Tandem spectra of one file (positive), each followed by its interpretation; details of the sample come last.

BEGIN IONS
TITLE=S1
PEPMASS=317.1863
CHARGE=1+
81.0702 9 C6H9+
86.0965 7 C5H12N+
91.0541 5 C7H7+
97.0649 11 C6H9O+
107.0853 5 C8H11+
125.0599 16 C7H9O2+
129.0698 5 C10H9+
130.0653 43 C9H8N+
144.0810 92 C10H10N+
156.0810 57 C11H10N+
157.0863 7
165.0910 6 C10H13O2+
173.1077 23 C11H13N2+
205.0433 7
268.1334 6 C17H18NO2+ (CH7NO lost)
285.1231 7
300.1591 100 C18H22NO3+ (NH3 lost)
317.1866 39 C18H25N2O3+ precursor
END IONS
Likely formula C18H24N2O3 ([M+H]+, ion C18H25N2O3+). RT 5.1 min.
Candidates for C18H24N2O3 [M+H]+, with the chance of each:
  O=C(O)CCCCCCC(=O)NCCc1c[nH]c2ccccc12 (in silico): 0.12
  COC(=O)CCCCCC(=O)NCCc1c[nH]c2ccccc12 (in silico): 0.05
  not listed: 0.83

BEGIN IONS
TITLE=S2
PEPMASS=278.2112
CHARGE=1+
79.0544 1
93.0698 1
98.0966 3 C6H12N+
105.0702 1
107.0857 12 C8H11+
115.0390 1
121.1013 51 C9H13+
124.1122 14 C8H14N+
149.0963 16 C10H13O+
165.0190 1
181.1225 9 C11H17O2+ (C6H11N lost)
204.1752 2
208.1335 1
211.0971 1
218.0832 1
231.9827 1
246.1857 1
278.2117 100 C17H28NO2+ precursor
END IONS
Ion formula C17H28NO2+; adduct and structure open. RT 5.2 min.

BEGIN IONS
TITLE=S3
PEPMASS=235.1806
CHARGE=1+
86.0966 100 C5H12N+
101.0599 3
105.0700 22 C8H9+
122.0965 40 C8H12N+
235.1810 14 C14H23N2O+ precursor
END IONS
Likely formula C14H22N2O ([M+H]+, ion C14H23N2O+). RT 5.2 min.

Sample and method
Source given for the study: environmental samples
Mass spectrometer: Q Exactive
Extract: solid-phase extraction (PPL)
Material: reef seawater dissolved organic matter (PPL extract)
Setting: coral reef, Moorea
Project: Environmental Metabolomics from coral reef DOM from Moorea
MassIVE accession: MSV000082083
